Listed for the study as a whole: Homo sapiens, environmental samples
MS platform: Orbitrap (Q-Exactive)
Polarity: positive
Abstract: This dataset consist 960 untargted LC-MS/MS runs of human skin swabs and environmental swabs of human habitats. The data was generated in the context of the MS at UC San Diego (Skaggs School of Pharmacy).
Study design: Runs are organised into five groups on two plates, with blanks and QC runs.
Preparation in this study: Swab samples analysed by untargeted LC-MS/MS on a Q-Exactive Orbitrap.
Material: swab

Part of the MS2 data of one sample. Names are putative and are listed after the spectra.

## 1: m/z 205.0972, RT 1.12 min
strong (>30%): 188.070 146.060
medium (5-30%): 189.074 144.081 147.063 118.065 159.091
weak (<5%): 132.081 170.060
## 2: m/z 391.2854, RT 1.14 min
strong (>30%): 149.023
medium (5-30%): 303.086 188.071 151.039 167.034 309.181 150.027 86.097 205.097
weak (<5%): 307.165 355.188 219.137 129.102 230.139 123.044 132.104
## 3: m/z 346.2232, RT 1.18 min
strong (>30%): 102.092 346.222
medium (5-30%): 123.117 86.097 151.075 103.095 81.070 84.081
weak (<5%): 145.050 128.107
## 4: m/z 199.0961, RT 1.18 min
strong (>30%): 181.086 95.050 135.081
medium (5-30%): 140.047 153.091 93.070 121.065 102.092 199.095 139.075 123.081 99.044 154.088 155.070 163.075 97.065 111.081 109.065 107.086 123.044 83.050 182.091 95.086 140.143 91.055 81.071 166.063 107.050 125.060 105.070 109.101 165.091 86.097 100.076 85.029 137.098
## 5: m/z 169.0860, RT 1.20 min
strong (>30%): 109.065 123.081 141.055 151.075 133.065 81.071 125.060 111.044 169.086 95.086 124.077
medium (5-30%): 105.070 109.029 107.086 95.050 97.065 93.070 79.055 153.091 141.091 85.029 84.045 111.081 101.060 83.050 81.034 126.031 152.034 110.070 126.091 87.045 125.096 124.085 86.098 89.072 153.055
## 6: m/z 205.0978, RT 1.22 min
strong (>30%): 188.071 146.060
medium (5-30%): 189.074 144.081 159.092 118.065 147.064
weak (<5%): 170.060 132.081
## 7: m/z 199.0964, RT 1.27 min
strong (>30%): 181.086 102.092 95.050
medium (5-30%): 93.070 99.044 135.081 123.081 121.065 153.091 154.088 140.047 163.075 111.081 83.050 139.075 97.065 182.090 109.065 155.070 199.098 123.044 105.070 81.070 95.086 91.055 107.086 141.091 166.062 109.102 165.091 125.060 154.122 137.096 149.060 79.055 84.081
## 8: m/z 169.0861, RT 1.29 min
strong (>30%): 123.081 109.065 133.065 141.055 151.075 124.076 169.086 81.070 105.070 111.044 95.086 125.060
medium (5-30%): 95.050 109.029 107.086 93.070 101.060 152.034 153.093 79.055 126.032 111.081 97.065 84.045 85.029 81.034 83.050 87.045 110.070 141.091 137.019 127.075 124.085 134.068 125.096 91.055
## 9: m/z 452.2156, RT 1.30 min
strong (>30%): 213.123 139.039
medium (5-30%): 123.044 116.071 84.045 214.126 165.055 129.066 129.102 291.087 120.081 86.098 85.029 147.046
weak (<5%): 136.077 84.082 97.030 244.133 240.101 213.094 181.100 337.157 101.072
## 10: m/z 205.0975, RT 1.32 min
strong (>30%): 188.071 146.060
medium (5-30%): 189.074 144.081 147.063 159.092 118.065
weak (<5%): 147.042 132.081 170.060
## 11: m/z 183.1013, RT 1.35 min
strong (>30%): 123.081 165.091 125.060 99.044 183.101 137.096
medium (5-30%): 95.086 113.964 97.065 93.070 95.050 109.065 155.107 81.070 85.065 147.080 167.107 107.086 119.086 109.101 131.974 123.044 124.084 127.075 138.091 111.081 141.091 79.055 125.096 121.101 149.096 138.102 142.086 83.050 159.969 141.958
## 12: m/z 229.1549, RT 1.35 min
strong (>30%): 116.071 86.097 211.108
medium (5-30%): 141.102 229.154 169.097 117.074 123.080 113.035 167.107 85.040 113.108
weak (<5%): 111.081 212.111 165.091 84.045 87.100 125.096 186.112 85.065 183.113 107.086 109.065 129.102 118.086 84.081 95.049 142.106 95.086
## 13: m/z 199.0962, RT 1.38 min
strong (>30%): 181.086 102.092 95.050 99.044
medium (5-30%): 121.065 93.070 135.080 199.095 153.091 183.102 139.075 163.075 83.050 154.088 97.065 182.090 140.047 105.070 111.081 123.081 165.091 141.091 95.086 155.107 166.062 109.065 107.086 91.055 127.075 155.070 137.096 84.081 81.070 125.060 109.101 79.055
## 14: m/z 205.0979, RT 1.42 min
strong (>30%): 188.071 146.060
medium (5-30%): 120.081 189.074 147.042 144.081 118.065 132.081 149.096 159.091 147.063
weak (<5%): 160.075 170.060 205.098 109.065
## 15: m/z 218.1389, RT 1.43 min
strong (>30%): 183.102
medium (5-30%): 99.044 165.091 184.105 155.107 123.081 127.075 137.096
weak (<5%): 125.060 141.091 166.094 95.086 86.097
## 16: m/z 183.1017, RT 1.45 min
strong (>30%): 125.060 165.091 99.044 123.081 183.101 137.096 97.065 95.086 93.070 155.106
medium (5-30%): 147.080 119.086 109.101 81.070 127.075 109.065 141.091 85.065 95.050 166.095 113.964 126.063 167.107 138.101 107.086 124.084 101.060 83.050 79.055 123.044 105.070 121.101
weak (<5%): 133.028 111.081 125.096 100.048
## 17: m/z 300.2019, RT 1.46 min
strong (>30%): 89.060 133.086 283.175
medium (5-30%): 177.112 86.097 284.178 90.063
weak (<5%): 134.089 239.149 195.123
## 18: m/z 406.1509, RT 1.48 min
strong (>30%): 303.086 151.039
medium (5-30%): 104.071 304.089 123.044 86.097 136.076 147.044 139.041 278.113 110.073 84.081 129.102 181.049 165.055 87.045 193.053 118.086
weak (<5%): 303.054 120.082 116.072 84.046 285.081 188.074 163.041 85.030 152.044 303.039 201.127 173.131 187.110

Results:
1 (205.0972): C11H12N2O2, seen as [M+H]+. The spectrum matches Tryptophan, NC(Cc1c[nH]c2ccccc12)C(=O)O (MSI level 2). Could also be O=C(O)CNCc1c[nH]c2ccccc12. Belongs to Indoles and derivatives.
Assigned peaks: 188.070: C11H10NO2+ (loss of NH3); 170.060: C11H8NO+ (loss of H2O + NH3); 159.091: C10H11N2+ (loss of CH2O2); 146.060: C9H8NO+ (loss of C2H5NO); 144.081: C10H10N+ (loss of CH3NO2); 132.081: C9H10N+ (loss of C2H3NO2); 118.065: C8H8N+ (loss of C3H5NO2)
2 (391.2854): Ion formula C24H39O4+; adduct and structure open. Likely class: Benzene and substituted derivatives. Confidence 0.96.
Assigned peaks: 219.137: C14H19O2+; 167.034: C8H7O4+; 151.039: C8H7O3+; 149.023: C8H5O3+
3 (346.2232): Ion C17H32NO6+, likely [M+H]+ of C17H31NO6; structure open.
Structure candidates for C17H31NO6 [M+H]+, most likely first: CC1(C)CC(OC(=O)CCC(=O)OCCO)CC(C)(C)N1CCO (in silico) (0.16); CC1(C)CC(OCCOC(=O)CCC(=O)O)CC(C)(C)N1CCO (in silico) (0.05); not listed (0.79)
Assigned peaks: 346.222: C17H32NO6+ (precursor); 151.075: C9H11O2+; 145.050: C6H9O4+; 128.107: C7H14NO+; 123.117: C9H15+; 102.092: C5H12NO+; 86.097: C5H12N+; 84.081: C5H10N+; 81.070: C6H9+
4 (199.0961): Ion C10H15O4+, likely [M+H]+ of C10H14O4; structure open. Confidence 0.87.
Assigned peaks: 199.095: C10H15O4+ (precursor); 181.086: C10H13O3+ (loss of H2O); 163.075: C10H11O2+ (loss of 2 H2O); 155.070: C8H11O3+ (loss of C2H4O); 153.091: C9H13O2+ (loss of CH2O2); 140.047: C7H8O3+•; 139.075: C8H11O2+ (loss of C2H4O2); 135.081: C9H11O+ (loss of CH2O2 + H2O); 125.060: C7H9O2+ (loss of C3H6O2); 123.081: C8H11O+ (loss of C2H4O3); 123.044: C7H7O2+ (loss of C3H8O2); 121.065: C8H9O+ (loss of C2H6O3); 111.081: C7H11O+ (loss of C3H4O3); 109.101: C8H13+ (loss of C2H2O4); 109.065: C7H9O+ (loss of C3H6O3); 107.086: C8H11+ (loss of C2H4O4); 107.050: C7H7O+ (loss of C3H8O3); 105.070: C8H9+ (loss of C2H6O4); 99.044: C5H7O2+; 97.065: C6H9O+; 95.086: C7H11+; 95.050: C6H7O+; 93.070: C7H9+; 91.055: C7H7+; 85.029: C4H5O2+; 83.050: C5H7O+; 81.071: C6H9+
5 (169.0860): Ion formula C9H13O3+; adduct and structure open. Confidence 1.00.
Assigned peaks: 169.086: C9H13O3+ (precursor); 153.055: C8H9O3+ (loss of CH4); 151.075: C9H11O2+ (loss of H2O); 141.091: C8H13O2+ (loss of CO); 141.055: C7H9O3+ (loss of C2H4); 133.065: C9H9O+ (loss of 2 H2O); 126.031: C6H6O3+•; 125.096: C8H13O+ (loss of CO2); 125.060: C7H9O2+ (loss of C2H4O); 123.081: C8H11O+ (loss of CH2O2); 111.081: C7H11O+ (loss of C2H2O2); 111.044: C6H7O2+ (loss of C3H6O); 109.065: C7H9O+ (loss of C2H4O2); 109.029: C6H5O2+ (loss of C3H8O); 107.086: C8H11+ (loss of CH2O3); 105.070: C8H9+ (loss of CH2O2 + H2O); 101.060: C5H9O2+ (loss of C4H4O); 97.065: C6H9O+ (loss of C3H4O2); 95.086: C7H11+ (loss of C2H2O3); 95.050: C6H7O+ (loss of C3H6O2); 93.070: C7H9+ (loss of C2H4O3); 87.045: C4H7O2+ (loss of C5H6O); 85.029: C4H5O2+ (loss of C5H8O); 83.050: C5H7O+ (loss of C4H6O2); 81.071: C6H9+ (loss of C3H4O3); 81.034: C5H5O+ (loss of C4H8O2); 79.055: C6H7+ (loss of C3H6O3)
6 (205.0978): [M+H]+, C11H12N2O2, NC(Cc1c[nH]c2ccccc12)C(=O)O, Tryptophan [level 2] Alternative with the same formula: O=C(O)CNCc1c[nH]c2ccccc12. Belongs to Organoheterocyclic compounds / Indoles and derivatives.
Assigned peaks: 188.071: C11H10NO2+ (loss of NH3); 170.060: C11H8NO+ (loss of H2O + NH3); 159.092: C10H11N2+ (loss of CH2O2); 146.060: C9H8NO+ (loss of C2H5NO); 144.081: C10H10N+ (loss of CH3NO2); 132.081: C9H10N+ (loss of C2H3NO2); 118.065: C8H8N+ (loss of C3H5NO2)
7 (199.0964): Ion C10H15O4+, likely [M+H]+ of C10H14O4; structure open. Confidence 0.90.
Assigned peaks: 199.098: C10H15O4+ (precursor); 181.086: C10H13O3+ (loss of H2O); 163.075: C10H11O2+ (loss of 2 H2O); 155.070: C8H11O3+ (loss of C2H4O); 153.091: C9H13O2+ (loss of CH2O2); 149.060: C9H9O2+ (loss of CH6O2); 141.091: C8H13O2+ (loss of C2H2O2); 140.047: C7H8O3+•; 139.075: C8H11O2+ (loss of C2H4O2); 137.096: C9H13O+ (loss of CH2O3); 135.081: C9H11O+ (loss of CH2O2 + H2O); 125.060: C7H9O2+ (loss of C3H6O2); 123.081: C8H11O+ (loss of C2H4O3); 123.044: C7H7O2+ (loss of C3H8O2); 121.065: C8H9O+ (loss of C2H6O3); 111.081: C7H11O+ (loss of C3H4O3); 109.102: C8H13+ (loss of C2H2O4); 109.065: C7H9O+ (loss of C3H6O3); 107.086: C8H11+ (loss of C2H4O4); 105.070: C8H9+ (loss of C2H6O4); 99.044: C5H7O2+; 97.065: C6H9O+; 95.086: C7H11+; 95.050: C6H7O+; 93.070: C7H9+; 91.055: C7H7+; 83.050: C5H7O+; 81.070: C6H9+; 79.055: C6H7+
8 (169.0861): Ion formula C9H13O3+; adduct and structure open. Confidence 1.00.
Assigned peaks: 169.086: C9H13O3+ (precursor); 151.075: C9H11O2+ (loss of H2O); 141.091: C8H13O2+ (loss of CO); 141.055: C7H9O3+ (loss of C2H4); 133.065: C9H9O+ (loss of 2 H2O); 127.075: C7H11O2+ (loss of C2H2O); 126.032: C6H6O3+•; 125.096: C8H13O+ (loss of CO2); 125.060: C7H9O2+ (loss of C2H4O); 123.081: C8H11O+ (loss of CH2O2); 111.081: C7H11O+ (loss of C2H2O2); 111.044: C6H7O2+ (loss of C3H6O); 109.065: C7H9O+ (loss of C2H4O2); 109.029: C6H5O2+ (loss of C3H8O); 107.086: C8H11+ (loss of CH2O3); 105.070: C8H9+ (loss of CH2O2 + H2O); 101.060: C5H9O2+ (loss of C4H4O); 97.065: C6H9O+ (loss of C3H4O2); 95.086: C7H11+ (loss of C2H2O3); 95.050: C6H7O+ (loss of C3H6O2); 93.070: C7H9+ (loss of C2H4O3); 91.055: C7H7+ (loss of C2H6O3); 87.045: C4H7O2+ (loss of C5H6O); 85.029: C4H5O2+ (loss of C5H8O); 83.050: C5H7O+ (loss of C4H6O2); 81.070: C6H9+ (loss of C3H4O3); 81.034: C5H5O+ (loss of C4H8O2); 79.055: C6H7+ (loss of C3H6O3)
9 (452.2156): Ion C20H30N5O7+, likely [M+H]+ of C20H29N5O7; structure open.
Structure candidates for C20H29N5O7 [M+H]+, most likely first: NC(=O)CCC(NC(=O)C1CCC(=O)N1)C(=O)N1CCCC1C(=O)N1CCCC1C(=O)O (in silico) (0.22); not listed (0.78)
Assigned peaks: 291.087: C15H15O6+; 213.123: C10H17N2O3+; 165.055: C9H9O3+; 139.039: C7H7O3+; 129.102: C6H13N2O+; 129.066: C5H9N2O2+; 123.044: C7H7O2+; 120.081: C8H10N+; 116.071: C5H10NO2+; 85.029: C4H5O2+; 84.045: C4H6NO+
10 (205.0975): Neutral formula C11H12N2O2 ([M+H]+); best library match Tryptophan, SMILES NC(Cc1c[nH]c2ccccc12)C(=O)O. The spectrum does not separate it from O=C(O)CNCc1c[nH]c2ccccc12. Class: Organoheterocyclic compounds / Indoles and derivatives.
Assigned peaks: 188.071: C11H10NO2+ (loss of NH3); 170.060: C11H8NO+ (loss of H2O + NH3); 159.092: C10H11N2+ (loss of CH2O2); 146.060: C9H8NO+ (loss of C2H5NO); 144.081: C10H10N+ (loss of CH3NO2); 132.081: C9H10N+ (loss of C2H3NO2); 118.065: C8H8N+ (loss of C3H5NO2)
11 (183.1013): Ion formula C10H15O3+; adduct and structure open. Confidence 1.00.
Assigned peaks: 183.101: C10H15O3+ (precursor); 165.091: C10H13O2+ (loss of H2O); 155.107: C9H15O2+ (loss of CO); 147.080: C10H11O+ (loss of 2 H2O); 141.091: C8H13O2+ (loss of C2H2O); 137.096: C9H13O+ (loss of CH2O2); 127.075: C7H11O2+ (loss of C3H4O); 125.096: C8H13O+ (loss of C2H2O2); 125.060: C7H9O2+ (loss of C3H6O); 123.081: C8H11O+ (loss of C2H4O2); 123.044: C7H7O2+ (loss of C3H8O); 121.101: C9H13+ (loss of CH2O3); 119.086: C9H11+ (loss of CH2O2 + H2O); 111.081: C7H11O+ (loss of C3H4O2); 109.101: C8H13+ (loss of C2H2O3); 109.065: C7H9O+ (loss of C3H6O2); 107.086: C8H11+ (loss of C2H4O3); 99.044: C5H7O2+ (loss of C5H8O); 97.065: C6H9O+ (loss of C4H6O2); 95.086: C7H11+ (loss of C3H4O3); 95.050: C6H7O+ (loss of C4H8O2); 93.070: C7H9+ (loss of C3H6O3); 85.065: C5H9O+ (loss of C5H6O2); 83.050: C5H7O+; 81.070: C6H9+; 79.055: C6H7+
12 (229.1549): Ion C11H21N2O3+, likely [M+H]+ of C11H20N2O3; structure open. Likely class: Carboxylic acids and derivatives. Confidence 0.93.
Structure candidates for C11H20N2O3 [M+H]+, most likely first: Leucylproline, CC(C)CC(N)C(=O)N1CCCC1C(=O)O (0.30); H-Ile-Pro-OH, CCC(C)C(N)C(=O)N1CCCC1C(=O)O (0.15); not listed (0.55)
Assigned peaks: 229.154: C11H21N2O3+ (precursor); 186.112: C9H16NO3+ (loss of C2H5N); 183.113: C9H15N2O2+ (loss of C2H6O); 169.097: C8H13N2O2+ (loss of C3H8O); 167.107: C10H15O2+ (loss of CH6N2O); 165.091: C10H13O2+ (loss of CH8N2O); 141.102: C7H13N2O+ (loss of C4H8O2); 125.096: C8H13O+; 123.080: C8H11O+; 116.071: C5H10NO2+; 113.108: C6H13N2+; 113.035: C4H5N2O2+; 111.081: C7H11O+; 86.097: C5H12N+; 85.065: C5H9O+; 85.040: C3H5N2O+; 84.045: C4H6NO+
13 (199.0962): Ion C10H15O4+, likely [M+H]+ of C10H14O4; structure open. Confidence 0.90.
Assigned peaks: 199.095: C10H15O4+ (precursor); 181.086: C10H13O3+ (loss of H2O); 163.075: C10H11O2+ (loss of 2 H2O); 155.107: C9H15O2+ (loss of CO2); 155.070: C8H11O3+ (loss of C2H4O); 153.091: C9H13O2+ (loss of CH2O2); 141.091: C8H13O2+ (loss of C2H2O2); 140.047: C7H8O3+•; 139.075: C8H11O2+ (loss of C2H4O2); 137.096: C9H13O+ (loss of CH2O3); 135.080: C9H11O+ (loss of CH2O2 + H2O); 127.075: C7H11O2+ (loss of C3H4O2); 125.060: C7H9O2+ (loss of C3H6O2); 123.081: C8H11O+ (loss of C2H4O3); 121.065: C8H9O+ (loss of C2H6O3); 111.081: C7H11O+ (loss of C3H4O3); 109.101: C8H13+ (loss of C2H2O4); 109.065: C7H9O+ (loss of C3H6O3); 107.086: C8H11+ (loss of C2H4O4); 105.070: C8H9+ (loss of C2H6O4); 99.044: C5H7O2+; 97.065: C6H9O+; 95.086: C7H11+; 95.050: C6H7O+; 93.070: C7H9+; 91.055: C7H7+; 83.050: C5H7O+; 81.070: C6H9+; 79.055: C6H7+
14 (205.0979): [M+H]+ of C11H12N2O2. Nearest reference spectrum Tryptophan, OC(=O)C(N)Cc1c[nH]c2ccccc12; the fit is partial, so an isomer is as likely. Alternative with the same formula: O=C(O)CNCc1c[nH]c2ccccc12. Class: Organoheterocyclic compounds / Indoles and derivatives.
Assigned peaks: 205.098: C11H13N2O2+ (precursor); 188.071: C11H10NO2+ (loss of NH3); 170.060: C11H8NO+ (loss of H2O + NH3); 160.075: C10H10NO+ (loss of CH3NO); 159.091: C10H11N2+ (loss of CH2O2); 146.060: C9H8NO+ (loss of C2H5NO); 144.081: C10H10N+ (loss of CH3NO2); 132.081: C9H10N+ (loss of C2H3NO2); 118.065: C8H8N+ (loss of C3H5NO2)
15 (218.1389): Ion C10H20NO4+, likely [M+NH4]+ of C10H16O4; structure open.
Structure candidates for C10H16O4 [M+NH4]+, most likely first: 6,9-dioxo-decanoic acid, CC(=O)CCC(=O)CCCCC(=O)O (0.18); not listed (0.82)
Assigned peaks: 183.102: C10H15O3+ (loss of H2O + NH3); 165.091: C10H13O2+ (loss of 2 H2O + NH3); 155.107: C9H15O2+ (loss of CH5NO2); 141.091: C8H13O2+ (loss of C2H7NO2); 137.096: C9H13O+ (loss of CH7NO3); 127.075: C7H11O2+ (loss of C3H9NO2); 125.060: C7H9O2+ (loss of C3H11NO2); 123.081: C8H11O+ (loss of C2H9NO3); 99.044: C5H7O2+
16 (183.1017): Ion formula C10H15O3+; adduct and structure open.
Assigned peaks: 183.101: C10H15O3+ (precursor); 165.091: C10H13O2+ (loss of H2O); 155.106: C9H15O2+ (loss of CO); 147.080: C10H11O+ (loss of 2 H2O); 141.091: C8H13O2+ (loss of C2H2O); 137.096: C9H13O+ (loss of CH2O2); 127.075: C7H11O2+ (loss of C3H4O); 125.096: C8H13O+ (loss of C2H2O2); 125.060: C7H9O2+ (loss of C3H6O); 123.081: C8H11O+ (loss of C2H4O2); 123.044: C7H7O2+ (loss of C3H8O); 121.101: C9H13+ (loss of CH2O3); 119.086: C9H11+ (loss of CH2O2 + H2O); 111.081: C7H11O+ (loss of C3H4O2); 109.101: C8H13+ (loss of C2H2O3); 109.065: C7H9O+ (loss of C3H6O2); 107.086: C8H11+ (loss of C2H4O3); 105.070: C8H9+ (loss of C2H6O3); 101.060: C5H9O2+ (loss of C5H6O); 99.044: C5H7O2+ (loss of C5H8O); 97.065: C6H9O+ (loss of C4H6O2); 95.086: C7H11+ (loss of C3H4O3); 95.050: C6H7O+ (loss of C4H8O2); 93.070: C7H9+ (loss of C3H6O3); 85.065: C5H9O+ (loss of C5H6O2); 83.050: C5H7O+; 81.070: C6H9+; 79.055: C6H7+
17 (300.2019): Hexaethylene glycol, OCCOCCOCCOCCOCCOCCO; C12H26O7, [M+NH4]+. No standard was run. Likely class: Organooxygen compounds. Confidence 0.93.
Structure candidates for C12H26O7 [M+NH4]+, most likely first: Hexaethylene glycol, OCCOCCOCCOCCOCCOCCO (0.93); not listed (0.07)
Assigned peaks: 283.175: C12H27O7+ (loss of NH3); 133.086: C6H13O3+ (*CCOCCOCCO); 89.060: C4H9O2+ (*CCOCCO)
18 (406.1509): Ion C20H24NO8+, likely [M+H]+ of C20H23NO8; structure open. Likely class: Flavonoids. Confidence 0.92.
Structure candidates for C20H23NO8 [M+H]+, most likely first: O=C(O)CCCNCc1c(O)cc(O)c2c1OC(c1ccc(O)c(O)c1)C(O)C2 (in silico) (0.20); not listed (0.80)
Assigned peaks: 303.086: C16H15O6+; 181.049: C9H9O4+; 165.055: C9H9O3+; 151.039: C8H7O3+; 147.044: C9H7O2+; 136.076: C8H10NO+; 123.044: C7H7O2+; 118.086: C5H12NO2+; 104.071: C4H10NO2+; 87.045: C4H7O2+; 86.097: C5H12N+; 84.081: C5H10N+
